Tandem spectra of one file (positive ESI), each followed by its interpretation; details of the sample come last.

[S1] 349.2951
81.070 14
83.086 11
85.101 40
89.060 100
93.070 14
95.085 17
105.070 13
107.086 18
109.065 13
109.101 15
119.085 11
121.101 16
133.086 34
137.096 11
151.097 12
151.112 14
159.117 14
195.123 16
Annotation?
C19H41O5+; most likely C19H40O5 as [M+H]+. No structure assigned. Class: Organooxygen compounds. Estimated probability 0.98. Retention time: 10.8 min.
Peak formulas, by exact mass: 81.070 C6H9+; 83.086 C6H11+; 85.101 C6H13+; 93.070 C7H9+; 95.085 C7H11+; 105.070 C8H9+; 107.086 C8H11+; 109.065 C7H9O+; 109.101 C8H13+; 119.085 C9H11+; 137.096 C9H13O+; 151.097 C6H15O4+; 151.112 C10H15O+; 159.117 C12H15+; 195.123 C8H19O5+
Ranked candidates for C19H40O5 [M+H]+: 2-[2-[2-(2-undecoxyethoxy)ethoxy]ethoxy]ethanol, CCCCCCCCCCCOCCOCCOCCOCCO, p=0.11; something else, p=0.89

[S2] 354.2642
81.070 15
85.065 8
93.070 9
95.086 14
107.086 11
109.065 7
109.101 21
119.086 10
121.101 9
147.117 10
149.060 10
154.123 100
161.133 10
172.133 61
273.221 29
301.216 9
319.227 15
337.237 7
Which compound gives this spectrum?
Ion formula C20H36NO4+; adduct and structure open. Estimated probability 0.99. Retention time: 9.8 min.
Peak formulas, by exact mass: 81.070 C6H9+; 85.065 C5H9O+; 93.070 C7H9+; 95.086 C7H11+; 107.086 C8H11+; 109.065 C7H9O+; 109.101 C8H13+; 119.086 C9H11+; 147.117 C11H15+; 149.060 C9H9O2+; 154.123 C9H16NO+; 161.133 C12H17+; 172.133 C9H18NO2+; 273.221 C19H29O+ (CH7NO3 lost); 301.216 C20H29O2+ (2 H2O + NH3 lost); 319.227 C20H31O3+ (H2O + NH3 lost); 337.237 C20H33O4+ (NH3 lost)

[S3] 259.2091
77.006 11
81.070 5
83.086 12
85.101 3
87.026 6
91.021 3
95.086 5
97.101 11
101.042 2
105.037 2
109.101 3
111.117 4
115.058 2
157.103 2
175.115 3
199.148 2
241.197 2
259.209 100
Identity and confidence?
Ion formula C15H31OS+; adduct and structure open. Estimated probability 1.00. Retention time: 10.7 min.
Peak formulas, by exact mass: 77.006 C2H5OS+; 81.070 C6H9+; 83.086 C6H11+; 85.101 C6H13+; 87.026 C4H7S+; 91.021 C3H7OS+; 95.086 C7H11+; 97.101 C7H13+; 101.042 C5H9S+; 105.037 C4H9OS+; 109.101 C8H13+; 111.117 C8H15+; 115.058 C6H11S+; 175.115 C9H19OS+ (C6H12 lost); 259.209 C15H31OS+ (precursor)

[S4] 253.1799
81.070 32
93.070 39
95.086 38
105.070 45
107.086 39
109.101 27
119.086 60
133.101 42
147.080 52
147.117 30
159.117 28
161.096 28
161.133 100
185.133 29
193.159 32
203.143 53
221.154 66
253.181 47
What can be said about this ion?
Ion formula C15H25O3+; adduct and structure open. Estimated probability 1.00. Retention time: 10.3 min.
Peak formulas, by exact mass: 81.070 C6H9+; 93.070 C7H9+; 95.086 C7H11+; 105.070 C8H9+; 107.086 C8H11+; 109.101 C8H13+; 119.086 C9H11+; 147.117 C11H15+; 159.117 C12H15+ (C3H10O3 lost); 161.133 C12H17+ (C3H8O3 lost); 185.133 C14H17+ (CH8O3 lost); 193.159 C13H21O+ (C2H4O2 lost); 203.143 C14H19O+ (CH6O2 lost); 221.154 C14H21O2+ (CH4O lost); 253.181 C15H25O3+ (precursor)

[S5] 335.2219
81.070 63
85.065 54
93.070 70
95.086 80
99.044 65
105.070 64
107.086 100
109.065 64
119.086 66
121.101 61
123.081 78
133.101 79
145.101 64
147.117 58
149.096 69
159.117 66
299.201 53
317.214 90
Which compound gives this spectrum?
Ion formula C20H31O4+; adduct and structure open. Estimated probability 1.00. Retention time: 9.8 min.
Peak formulas, by exact mass: 81.070 C6H9+; 85.065 C5H9O+; 93.070 C7H9+; 95.086 C7H11+; 99.044 C5H7O2+; 105.070 C8H9+; 107.086 C8H11+; 109.065 C7H9O+; 119.086 C9H11+; 145.101 C11H13+; 147.117 C11H15+; 149.096 C10H13O+; 159.117 C12H15+; 299.201 C20H27O2+ (2 H2O lost)

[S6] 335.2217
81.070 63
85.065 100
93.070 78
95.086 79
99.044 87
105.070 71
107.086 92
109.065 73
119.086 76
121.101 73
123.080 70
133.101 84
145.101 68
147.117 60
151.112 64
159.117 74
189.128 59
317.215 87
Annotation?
Ion formula C20H31O4+; adduct and structure open. Estimated probability 1.00. Retention time: 9.6 min.
Peak formulas, by exact mass: 81.070 C6H9+; 85.065 C5H9O+; 93.070 C7H9+; 95.086 C7H11+; 99.044 C5H7O2+; 105.070 C8H9+; 107.086 C8H11+; 109.065 C7H9O+; 119.086 C9H11+; 145.101 C11H13+; 147.117 C11H15+; 151.112 C10H15O+; 159.117 C12H15+; 189.128 C13H17O+

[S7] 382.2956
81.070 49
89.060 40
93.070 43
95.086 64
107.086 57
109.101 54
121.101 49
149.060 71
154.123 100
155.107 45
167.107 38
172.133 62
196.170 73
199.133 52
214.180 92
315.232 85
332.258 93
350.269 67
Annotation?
Ion formula probably C22H40NO4+. Estimated probability 0.72. Retention time: 10.0 min.
Peak formulas, by exact mass: 81.070 C6H9+; 93.070 C7H9+; 95.086 C7H11+; 107.086 C8H11+; 109.101 C8H13+; 149.060 C9H9O2+; 154.123 C9H16NO+; 155.107 C9H15O2+; 167.107 C10H15O2+; 172.133 C9H18NO2+; 196.170 C12H22NO+; 199.133 C11H19O3+; 214.180 C12H24NO2+; 315.232 C21H31O2+ (CH9NO2 lost); 332.258 C21H34NO2+ (CH6O2 lost); 350.269 C21H36NO3+ (CH4O lost)

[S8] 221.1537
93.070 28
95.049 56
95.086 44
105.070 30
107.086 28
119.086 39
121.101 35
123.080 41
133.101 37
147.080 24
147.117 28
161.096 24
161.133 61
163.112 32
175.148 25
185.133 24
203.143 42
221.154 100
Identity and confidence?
Ion formula C14H21O2+; adduct and structure open. Estimated probability 1.00. Retention time: 10.3 min.
Peak formulas, by exact mass: 93.070 C7H9+; 95.049 C6H7O+; 95.086 C7H11+; 105.070 C8H9+; 107.086 C8H11+; 119.086 C9H11+; 147.080 C10H11O+ (C4H10O lost); 147.117 C11H15+ (C3H6O2 lost); 161.096 C11H13O+ (C3H8O lost); 161.133 C12H17+ (C2H4O2 lost); 163.112 C11H15O+ (C3H6O lost); 175.148 C13H19+ (CH2O2 lost); 185.133 C14H17+ (2 H2O lost); 203.143 C14H19O+ (H2O lost); 221.154 C14H21O2+ (precursor)

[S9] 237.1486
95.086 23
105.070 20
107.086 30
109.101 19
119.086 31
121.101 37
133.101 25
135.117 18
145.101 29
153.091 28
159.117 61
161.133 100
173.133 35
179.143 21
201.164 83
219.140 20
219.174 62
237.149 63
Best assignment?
Ion formula C14H21O3+; adduct and structure open. Estimated probability 1.00. Retention time: 10.0 min.
Peak formulas, by exact mass: 95.086 C7H11+; 105.070 C8H9+; 107.086 C8H11+; 109.101 C8H13+; 119.086 C9H11+; 135.117 C10H15+; 145.101 C11H13+ (C3H8O3 lost); 153.091 C9H13O2+ (C5H8O lost); 159.117 C12H15+ (C2H6O3 lost); 161.133 C12H17+ (C2H4O3 lost); 173.133 C13H17+ (CH2O2 + H2O lost); 179.143 C12H19O+ (C2H2O2 lost); 237.149 C14H21O3+ (precursor)

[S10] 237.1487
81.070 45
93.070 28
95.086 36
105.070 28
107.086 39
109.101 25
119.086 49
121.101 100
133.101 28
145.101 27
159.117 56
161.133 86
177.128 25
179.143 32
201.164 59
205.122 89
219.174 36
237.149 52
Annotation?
Ion formula C14H21O3+; adduct and structure open. Estimated probability 1.00. Retention time: 9.7 min.
Peak formulas, by exact mass: 81.070 C6H9+; 93.070 C7H9+; 95.086 C7H11+; 105.070 C8H9+; 107.086 C8H11+; 109.101 C8H13+; 119.086 C9H11+; 145.101 C11H13+ (C3H8O3 lost); 159.117 C12H15+ (C2H6O3 lost); 161.133 C12H17+ (C2H4O3 lost); 177.128 C12H17O+ (C2H4O2 lost); 179.143 C12H19O+ (C2H2O2 lost); 205.122 C13H17O2+ (CH4O lost); 237.149 C14H21O3+ (precursor)

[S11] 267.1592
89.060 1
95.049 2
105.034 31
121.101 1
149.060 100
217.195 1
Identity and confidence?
Ion formula C15H23O4+; adduct and structure open. Class: Benzene and substituted derivatives. Estimated probability 1.00. Retention time: 10.1 min.
Peak formulas, by exact mass: 105.034 C7H5O+; 149.060 C9H9O2+

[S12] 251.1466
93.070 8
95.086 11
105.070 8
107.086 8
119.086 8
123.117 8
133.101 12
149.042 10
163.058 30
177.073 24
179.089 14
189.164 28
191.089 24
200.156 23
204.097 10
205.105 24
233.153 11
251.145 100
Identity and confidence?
Ion formula probably C15H23OS+. Estimated probability 0.76. Retention time: 9.9 min.
Peak formulas, by exact mass: 93.070 C7H9+; 95.086 C7H11+; 105.070 C8H9+; 107.086 C8H11+; 119.086 C9H11+; 123.117 C9H15+; 149.042 C9H9S+; 163.058 C10H11S+ (C5H12O lost); 177.073 C11H13S+ (C4H10O lost); 179.089 C11H15S+ (C4H8O lost); 189.164 C14H21+ (CH2OS lost); 191.089 C12H15S+ (C3H8O lost); 200.156 C15H20+•; 204.097 C13H16S+•; 205.105 C13H17S+ (C2H6O lost); 251.145 C15H23OS+ (precursor)

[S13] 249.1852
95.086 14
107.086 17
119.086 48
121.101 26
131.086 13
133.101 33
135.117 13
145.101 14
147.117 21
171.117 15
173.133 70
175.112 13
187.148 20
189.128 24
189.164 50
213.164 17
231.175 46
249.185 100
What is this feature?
Ion formula C16H25O2+; adduct and structure open. Estimated probability 1.00. Retention time: 9.8 min.
Peak formulas, by exact mass: 95.086 C7H11+; 107.086 C8H11+; 119.086 C9H11+; 131.086 C10H11+; 135.117 C10H15+; 145.101 C11H13+; 147.117 C11H15+; 171.117 C13H15+ (C3H10O2 lost); 173.133 C13H17+ (C3H8O2 lost); 175.112 C12H15O+ (C4H10O lost); 187.148 C14H19+ (C2H6O2 lost); 189.128 C13H17O+ (C3H8O lost); 189.164 C14H21+ (C2H4O2 lost); 213.164 C16H21+ (2 H2O lost); 231.175 C16H23O+ (H2O lost); 249.185 C16H25O2+ (precursor)

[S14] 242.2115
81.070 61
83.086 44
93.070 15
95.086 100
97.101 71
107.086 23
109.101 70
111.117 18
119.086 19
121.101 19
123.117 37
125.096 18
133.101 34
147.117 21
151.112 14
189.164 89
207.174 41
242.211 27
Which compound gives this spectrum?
Ion formula C14H28NO2+; adduct and structure open. Estimated probability 1.00. Retention time: 9.9 min.
Peak formulas, by exact mass: 81.070 C6H9+; 83.086 C6H11+; 93.070 C7H9+; 95.086 C7H11+; 97.101 C7H13+; 107.086 C8H11+; 109.101 C8H13+; 111.117 C8H15+; 119.086 C9H11+; 123.117 C9H15+; 125.096 C8H13O+; 147.117 C11H15+ (C3H13NO2 lost); 189.164 C14H21+ (2 H2O + NH3 lost); 207.174 C14H23O+ (H2O + NH3 lost); 242.211 C14H28NO2+ (precursor)

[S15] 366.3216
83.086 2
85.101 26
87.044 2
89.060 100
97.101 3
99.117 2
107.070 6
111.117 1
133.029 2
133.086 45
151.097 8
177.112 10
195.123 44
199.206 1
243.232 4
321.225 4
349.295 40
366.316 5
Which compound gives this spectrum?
C19H44NO5+; most likely C19H40O5 as [M+NH4]+. No structure assigned. Class: Organooxygen compounds. Estimated probability 0.98. Retention time: 10.7 min.
Peak formulas, by exact mass: 85.101 C6H13+; 107.070 C4H11O3+; 151.097 C6H15O4+; 195.123 C8H19O5+; 349.295 C19H41O5+ (NH3 lost)
Ranked candidates for C19H40O5 [M+NH4]+: 2-[2-[2-(2-undecoxyethoxy)ethoxy]ethoxy]ethanol, CCCCCCCCCCCOCCOCCOCCOCCO, p=0.49; something else, p=0.51

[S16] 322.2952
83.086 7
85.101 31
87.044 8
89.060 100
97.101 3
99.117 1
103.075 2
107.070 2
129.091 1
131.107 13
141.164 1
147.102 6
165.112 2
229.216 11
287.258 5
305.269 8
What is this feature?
C17H40NO4+; most likely C17H36O4 as [M+NH4]+. No structure assigned. Class: Organooxygen compounds. Estimated probability 0.99. Retention time: 10.7 min.
Peak formulas, by exact mass: 83.086 C6H11+; 85.101 C6H13+; 87.044 C4H7O2+; 131.107 C7H15O2+; 147.102 C7H15O3+; 229.216 C14H29O2+ (C3H11NO2 lost); 287.258 C17H35O3+ (H2O + NH3 lost); 305.269 C17H37O4+ (NH3 lost)
Ranked candidates for C17H36O4 [M+NH4]+: CCCCCCCCCCOCCOCCOCC(C)O (in silico), p=0.16; something else, p=0.84

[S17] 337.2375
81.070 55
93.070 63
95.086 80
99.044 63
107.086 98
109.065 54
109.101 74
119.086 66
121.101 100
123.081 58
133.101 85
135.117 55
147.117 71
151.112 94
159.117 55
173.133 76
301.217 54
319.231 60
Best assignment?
Ion formula C20H33O4+; adduct and structure open. Estimated probability 1.00. Retention time: 10.0 min.
Peak formulas, by exact mass: 81.070 C6H9+; 93.070 C7H9+; 95.086 C7H11+; 99.044 C5H7O2+; 107.086 C8H11+; 109.065 C7H9O+; 109.101 C8H13+; 119.086 C9H11+; 135.117 C10H15+; 147.117 C11H15+; 151.112 C10H15O+; 159.117 C12H15+; 173.133 C13H17+; 301.217 C20H29O2+ (2 H2O lost)

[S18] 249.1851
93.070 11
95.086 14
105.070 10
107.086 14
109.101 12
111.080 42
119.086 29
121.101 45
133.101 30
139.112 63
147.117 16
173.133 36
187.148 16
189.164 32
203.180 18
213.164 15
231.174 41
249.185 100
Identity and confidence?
C16H25O2+; most likely C16H24O2 as [M+H]+. No structure assigned. Estimated probability 0.96. Retention time: 9.6 min.
Peak formulas, by exact mass: 93.070 C7H9+; 95.086 C7H11+; 105.070 C8H9+; 107.086 C8H11+; 109.101 C8H13+; 111.080 C7H11O+; 119.086 C9H11+; 139.112 C9H15O+; 147.117 C11H15+; 173.133 C13H17+ (C3H8O2 lost); 187.148 C14H19+ (C2H6O2 lost); 189.164 C14H21+ (C2H4O2 lost); 203.180 C15H23+ (CH2O2 lost); 213.164 C16H21+ (2 H2O lost); 231.174 C16H23O+ (H2O lost); 249.185 C16H25O2+ (precursor)

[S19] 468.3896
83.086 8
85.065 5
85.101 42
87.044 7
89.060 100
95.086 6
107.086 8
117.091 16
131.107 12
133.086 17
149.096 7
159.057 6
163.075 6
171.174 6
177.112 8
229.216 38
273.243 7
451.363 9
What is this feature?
C24H54NO7+; most likely C24H50O7 as [M+NH4]+. No structure assigned. Class: Organooxygen compounds. Estimated probability 0.95. Retention time: 10.8 min.
Peak formulas, by exact mass: 83.086 C6H11+; 85.065 C5H9O+; 85.101 C6H13+; 87.044 C4H7O2+; 95.086 C7H11+; 107.086 C8H11+; 117.091 C6H13O2+; 131.107 C7H15O2+; 149.096 C10H13O+; 163.075 C10H11O2+; 171.174 C11H23O+; 229.216 C14H29O2+; 451.363 C24H51O7+ (NH3 lost)

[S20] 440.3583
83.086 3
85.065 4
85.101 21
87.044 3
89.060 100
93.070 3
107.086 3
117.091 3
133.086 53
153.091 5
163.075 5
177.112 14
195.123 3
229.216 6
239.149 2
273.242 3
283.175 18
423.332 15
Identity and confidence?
C22H50NO7+; most likely C22H46O7 as [M+NH4]+. No structure assigned. Class: Organooxygen compounds. Estimated probability 0.98. Retention time: 10.4 min.
Peak formulas, by exact mass: 85.101 C6H13+; 89.060 C4H9O2+; 153.091 C9H13O2+; 163.075 C10H11O2+; 177.112 C8H17O4+; 229.216 C14H29O2+; 283.175 C12H27O7+; 423.332 C22H47O7+ (NH3 lost)
Ranked candidates for C22H46O7 [M+NH4]+: CCCCCCCCCCOCCOCCOCCOCCOCCOCCO, p=0.45; CC(C)CCCCCCCOCCOCCOCCOCCOCCOCCO, p=0.06; something else, p=0.49

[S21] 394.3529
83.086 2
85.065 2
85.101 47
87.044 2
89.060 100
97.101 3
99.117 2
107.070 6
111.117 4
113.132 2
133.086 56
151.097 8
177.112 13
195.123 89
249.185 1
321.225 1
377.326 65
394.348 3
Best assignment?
C21H48NO5+; most likely C21H44O5 as [M+NH4]+. No structure assigned. Class: Organooxygen compounds. Estimated probability 0.94. Retention time: 10.9 min.
Peak formulas, by exact mass: 85.101 C6H13+; 107.070 C4H11O3+; 151.097 C6H15O4+; 195.123 C8H19O5+; 377.326 C21H45O5+ (NH3 lost); 394.348 C21H48NO5+ (precursor)
Ranked candidates for C21H44O5 [M+NH4]+: 2-[2-[2-(2-tridecoxyethoxy)ethoxy]ethoxy]ethanol, CCCCCCCCCCCCCOCCOCCOCCOCCO, p=0.13; 2-[2-[2-(2-tridecan-7-yloxyethoxy)ethoxy]ethoxy]ethanol, CCCCCCC(CCCCCC)OCCOCCOCCOCCO, p=0.06; CCCCCCCCCCCC(C)OCCOCCOCCOCCO (in silico), p=0.04; something else, p=0.77

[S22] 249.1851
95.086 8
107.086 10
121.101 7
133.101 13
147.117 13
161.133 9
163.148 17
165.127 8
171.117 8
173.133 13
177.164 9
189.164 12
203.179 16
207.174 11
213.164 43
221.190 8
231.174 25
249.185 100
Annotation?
Ion formula C16H25O2+; adduct and structure open. Estimated probability 1.00. Retention time: 10.0 min.
Peak formulas, by exact mass: 95.086 C7H11+; 107.086 C8H11+; 147.117 C11H15+; 161.133 C12H17+ (C4H8O2 lost); 163.148 C12H19+ (C4H6O2 lost); 165.127 C11H17O+ (C5H8O lost); 171.117 C13H15+ (C3H10O2 lost); 173.133 C13H17+ (C3H8O2 lost); 177.164 C13H21+ (C3H4O2 lost); 189.164 C14H21+ (C2H4O2 lost); 203.179 C15H23+ (CH2O2 lost); 207.174 C14H23O+ (C2H2O lost); 213.164 C16H21+ (2 H2O lost); 221.190 C15H25O+ (CO lost); 231.174 C16H23O+ (H2O lost); 249.185 C16H25O2+ (precursor)

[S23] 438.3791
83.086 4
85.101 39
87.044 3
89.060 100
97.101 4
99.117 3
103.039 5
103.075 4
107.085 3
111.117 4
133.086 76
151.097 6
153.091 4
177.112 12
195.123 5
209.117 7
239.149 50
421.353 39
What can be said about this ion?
C23H52NO6+; most likely C23H48O6 as [M+NH4]+. No structure assigned. Class: Organooxygen compounds. Estimated probability 0.97. Retention time: 10.9 min.
Peak formulas, by exact mass: 85.101 C6H13+; 103.039 C4H7O3+; 151.097 C6H15O4+; 153.091 C9H13O2+; 195.123 C8H19O5+; 239.149 C10H23O6+; 421.353 C23H49O6+ (NH3 lost)
Ranked candidates for C23H48O6 [M+NH4]+: 2-[2-[2-[2-(2-tridecoxyethoxy)ethoxy]ethoxy]ethoxy]ethanol, CCCCCCCCCCCCCOCCOCCOCCOCCOCCO, p=0.30; something else, p=0.70

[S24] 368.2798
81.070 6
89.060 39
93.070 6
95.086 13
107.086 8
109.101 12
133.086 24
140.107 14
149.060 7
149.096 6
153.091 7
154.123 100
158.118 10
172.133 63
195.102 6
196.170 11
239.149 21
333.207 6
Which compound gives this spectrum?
Ion formula C21H38NO4+; adduct and structure open. Estimated probability 0.91. Retention time: 9.6 min.
Peak formulas, by exact mass: 81.070 C6H9+; 93.070 C7H9+; 95.086 C7H11+; 107.086 C8H11+; 109.101 C8H13+; 140.107 C8H14NO+; 149.060 C9H9O2+; 149.096 C10H13O+; 153.091 C9H13O2+; 154.123 C9H16NO+; 158.118 C8H16NO2+; 172.133 C9H18NO2+; 195.102 C11H15O3+; 196.170 C12H22NO+

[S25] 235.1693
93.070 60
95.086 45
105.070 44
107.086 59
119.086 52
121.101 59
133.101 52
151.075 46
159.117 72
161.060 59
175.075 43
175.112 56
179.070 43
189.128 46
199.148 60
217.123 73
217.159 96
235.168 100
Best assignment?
Ion formula C15H23O2+; adduct and structure open. Estimated probability 1.00. Retention time: 9.7 min.
Peak formulas, by exact mass: 93.070 C7H9+; 95.086 C7H11+; 105.070 C8H9+; 107.086 C8H11+; 119.086 C9H11+; 151.075 C9H11O2+ (C6H12 lost); 159.117 C12H15+ (C3H8O2 lost); 175.112 C12H15O+ (C3H8O lost); 189.128 C13H17O+ (C2H6O lost); 199.148 C15H19+ (2 H2O lost); 217.159 C15H21O+ (H2O lost); 235.168 C15H23O2+ (precursor)

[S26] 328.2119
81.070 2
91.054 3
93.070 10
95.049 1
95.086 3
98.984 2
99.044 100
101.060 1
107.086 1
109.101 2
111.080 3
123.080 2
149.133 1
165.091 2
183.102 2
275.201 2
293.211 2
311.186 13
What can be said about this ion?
C17H30NO5+; most likely C17H26O5 as [M+NH4]+. No structure assigned. Class: Carboxylic acids and derivatives. Estimated probability 0.94. Retention time: 9.7 min.
Peak formulas, by exact mass: 93.070 C7H9+; 99.044 C5H7O2+; 311.186 C17H27O5+ (NH3 lost)

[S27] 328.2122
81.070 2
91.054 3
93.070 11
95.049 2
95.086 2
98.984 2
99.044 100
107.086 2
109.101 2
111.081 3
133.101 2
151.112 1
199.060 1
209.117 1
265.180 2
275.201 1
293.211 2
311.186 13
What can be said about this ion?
C17H30NO5+; most likely C17H26O5 as [M+NH4]+. No structure assigned. Class: Carboxylic acids and derivatives. Estimated probability 0.94. Retention time: 9.8 min.
Peak formulas, by exact mass: 93.070 C7H9+; 99.044 C5H7O2+; 311.186 C17H27O5+ (NH3 lost)

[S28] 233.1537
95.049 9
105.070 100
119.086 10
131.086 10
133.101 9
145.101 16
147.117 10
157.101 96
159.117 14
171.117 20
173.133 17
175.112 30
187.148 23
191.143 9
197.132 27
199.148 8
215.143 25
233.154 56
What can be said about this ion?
Ion formula C15H21O2+; adduct and structure open. Estimated probability 1.00. Retention time: 9.9 min.
Peak formulas, by exact mass: 95.049 C6H7O+; 105.070 C8H9+; 119.086 C9H11+; 131.086 C10H11+; 145.101 C11H13+ (C4H8O2 lost); 147.117 C11H15+ (C4H6O2 lost); 157.101 C12H13+ (C3H8O2 lost); 159.117 C12H15+ (C3H6O2 lost); 171.117 C13H15+ (C2H6O2 lost); 173.133 C13H17+ (C2H4O2 lost); 175.112 C12H15O+ (C3H6O lost); 187.148 C14H19+ (CH2O2 lost); 191.143 C13H19O+ (C2H2O lost); 197.132 C15H17+ (2 H2O lost); 215.143 C15H19O+ (H2O lost); 233.154 C15H21O2+ (precursor)

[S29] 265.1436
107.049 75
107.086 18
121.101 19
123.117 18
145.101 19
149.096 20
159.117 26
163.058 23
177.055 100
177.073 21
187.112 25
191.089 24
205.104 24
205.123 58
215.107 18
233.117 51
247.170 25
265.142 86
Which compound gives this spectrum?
Ion formula C15H21O4+; adduct and structure open. Estimated probability 1.00. Retention time: 9.9 min.
Peak formulas, by exact mass: 107.049 C7H7O+; 107.086 C8H11+; 123.117 C9H15+; 145.101 C11H13+; 149.096 C10H13O+; 159.117 C12H15+; 177.055 C10H9O3+ (C5H12O lost); 187.112 C13H15O+ (C2H6O3 lost); 205.123 C13H17O2+ (C2H4O2 lost); 215.107 C14H15O2+ (CH6O2 lost); 233.117 C14H17O3+ (CH4O lost); 265.142 C15H21O4+ (precursor)

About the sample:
Source given for the study: environmental samples
Acquired on: Q Exactive
Study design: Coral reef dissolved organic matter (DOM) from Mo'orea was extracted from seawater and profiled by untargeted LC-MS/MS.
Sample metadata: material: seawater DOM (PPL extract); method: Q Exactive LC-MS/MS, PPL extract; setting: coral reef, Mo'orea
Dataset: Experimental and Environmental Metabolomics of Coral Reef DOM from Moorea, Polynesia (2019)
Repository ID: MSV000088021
